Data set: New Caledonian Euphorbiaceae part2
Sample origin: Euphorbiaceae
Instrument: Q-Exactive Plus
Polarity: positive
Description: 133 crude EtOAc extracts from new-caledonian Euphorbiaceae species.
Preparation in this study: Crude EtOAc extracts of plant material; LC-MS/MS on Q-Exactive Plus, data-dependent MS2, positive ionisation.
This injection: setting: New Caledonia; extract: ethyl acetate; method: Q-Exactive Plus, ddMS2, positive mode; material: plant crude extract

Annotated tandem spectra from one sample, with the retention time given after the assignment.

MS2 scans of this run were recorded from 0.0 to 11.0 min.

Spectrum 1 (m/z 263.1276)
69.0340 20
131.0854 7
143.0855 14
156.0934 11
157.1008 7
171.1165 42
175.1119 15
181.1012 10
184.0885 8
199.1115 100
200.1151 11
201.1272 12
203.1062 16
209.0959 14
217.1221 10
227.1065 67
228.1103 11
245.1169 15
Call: Losses: H4O2 (two waters) to 227.1065. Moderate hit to Psilostachyin B, C=C1C(=O)OC2C1CCC(C)=C1CCC(=O)OC12C; C15H18O4 as [M+H]+. The formula is firmer than the structure. Could also be CC1C(=O)OC2C3=C(CO)C(=O)C=CC3(C)CCC12. Observed at 2.6 min.

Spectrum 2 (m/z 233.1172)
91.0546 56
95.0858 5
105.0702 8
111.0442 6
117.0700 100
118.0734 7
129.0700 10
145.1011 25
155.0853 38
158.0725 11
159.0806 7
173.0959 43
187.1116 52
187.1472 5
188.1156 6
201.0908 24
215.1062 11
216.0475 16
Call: [M+H]+ of Dihydrokavain (C14H16O3); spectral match. COC1=CC(=O)OC(CCc2ccccc2)C1 Isomers are not excluded. Observed at 4.0 min.

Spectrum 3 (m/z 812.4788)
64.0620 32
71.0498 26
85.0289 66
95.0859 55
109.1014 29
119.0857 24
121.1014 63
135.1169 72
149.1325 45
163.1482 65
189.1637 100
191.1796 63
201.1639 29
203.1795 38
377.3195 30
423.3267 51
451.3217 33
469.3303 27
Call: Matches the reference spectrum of Hexopyranose, 1-O-[3-[(6-deoxyhexopyranosyl)oxy]-27-hydroxy-27,28-dioxours-12-en-28-yl]-. Formula C42H66O14, ion [M+NH4]+, structure CC1CCC2(C(=O)OC3OC(CO)C(O)C(O)C3O)CCC3(C(=O)O)C(=CCC4C5(C)CCC(OC6OC(C)C(O)C(O)C6O)C(C)(C)C5CCC43C)C2C1C. A positional isomer or stereoisomer could give the same spectrum. Belongs to Prenol lipids. Observed at 3.2 min.

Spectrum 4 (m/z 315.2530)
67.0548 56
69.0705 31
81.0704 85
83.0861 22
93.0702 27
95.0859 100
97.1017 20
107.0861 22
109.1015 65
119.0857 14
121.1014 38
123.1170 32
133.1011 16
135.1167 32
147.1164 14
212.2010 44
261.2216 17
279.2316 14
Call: Assigned ions: 95.0859 C7H11+, 81.0704 C6H9+. FA 18:1;O2, C18H34O4, [M+H]+ (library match). Belongs to fatty acid. Observed at 3.5 min.

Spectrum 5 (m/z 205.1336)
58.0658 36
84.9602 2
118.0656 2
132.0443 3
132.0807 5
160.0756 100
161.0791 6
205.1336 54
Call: Fragments: 160.0756 C10H10NO+, 132.0807 C9H10N+, 58.0658 C3H8N+. Putatively Bufotenine (C12H16N2O, [M+H]+): CN(C)CCc1c[nH]c2ccc(O)cc12 The isomer Psilocin (CN(C)CCc1c[nH]c2cccc(O)c12) fits about as well. Observed at 1.0 min.

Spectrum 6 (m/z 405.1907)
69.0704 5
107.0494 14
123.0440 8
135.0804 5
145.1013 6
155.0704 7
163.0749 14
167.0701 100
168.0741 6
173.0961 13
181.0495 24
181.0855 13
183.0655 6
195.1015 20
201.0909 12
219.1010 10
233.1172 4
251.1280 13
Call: Main product ions: 181.0495 C9H9O4+, 167.0701 C9H11O3+. Neutral formula C22H28O7 ([M+H]+); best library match Fragransin B2, SMILES COc1cc(C2OC(c3cc(OC)c(O)c(OC)c3)C(C)C2C)cc(OC)c1O. Observed at 4.0 min.

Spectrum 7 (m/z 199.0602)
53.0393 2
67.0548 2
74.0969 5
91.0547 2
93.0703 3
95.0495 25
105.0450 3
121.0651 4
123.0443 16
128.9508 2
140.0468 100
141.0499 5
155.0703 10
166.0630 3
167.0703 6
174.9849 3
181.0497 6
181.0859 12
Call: C9H10O5, [M+H]+: Syringic acid or an isomer (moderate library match). COc1cc(C(=O)O)cc(OC)c1O. Observed at 1.6 min.

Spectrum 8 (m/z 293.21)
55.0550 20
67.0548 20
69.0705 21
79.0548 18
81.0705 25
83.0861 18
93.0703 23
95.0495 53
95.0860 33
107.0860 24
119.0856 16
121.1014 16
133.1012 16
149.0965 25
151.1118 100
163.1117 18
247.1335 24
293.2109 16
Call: Main product ions: 151.1118 C10H15O+, 95.0495 C6H7O+. Precursor ion composition C18H29O3+; no structure assigned. Observed at 4.6 min.

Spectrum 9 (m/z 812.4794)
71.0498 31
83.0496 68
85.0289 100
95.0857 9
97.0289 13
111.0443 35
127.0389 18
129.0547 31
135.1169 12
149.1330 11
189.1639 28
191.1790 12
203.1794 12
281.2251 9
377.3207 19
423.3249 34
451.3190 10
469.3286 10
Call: C42H66O14, [M+NH4]+, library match (level 2). SMILES C1(C)OC(OC2CCC3(C)C(CCC4(C)C3CC=C3C5C(C)C(C)CCC5(C(=O)O)CCC34C(=O)O)C2(C)C)C(O)C(O)C1OC1OC(CO)C(O)C(O)C1O A positional isomer or stereoisomer could give the same spectrum. Belongs to Prenol lipids. Observed at 3.9 min.

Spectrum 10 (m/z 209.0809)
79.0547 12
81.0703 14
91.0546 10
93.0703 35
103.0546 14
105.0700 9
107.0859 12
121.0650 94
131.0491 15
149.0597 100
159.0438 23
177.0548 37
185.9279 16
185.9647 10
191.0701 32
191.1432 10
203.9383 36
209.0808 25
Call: C11H14O5, seen as [M+H-H2O]+. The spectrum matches Genipin, COC(=O)C1=COC(O)C2C(CO)=CCC12 (MSI level 2). Observed at 1.9 min.

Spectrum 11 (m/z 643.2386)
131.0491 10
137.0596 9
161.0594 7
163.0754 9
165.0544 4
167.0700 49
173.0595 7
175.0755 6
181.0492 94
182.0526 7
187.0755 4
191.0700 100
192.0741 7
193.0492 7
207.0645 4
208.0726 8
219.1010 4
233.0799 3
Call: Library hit: HDPP-syringaresinol; C33H38O13; [M+H]+; COc1cc(C(=O)C(CO)Oc2c(OC)cc(C3OCC4C(c5cc(OC)c(O)c(OC)c5)OCC34)cc2OC)cc(OC)c1O. Observed at 3.3 min.
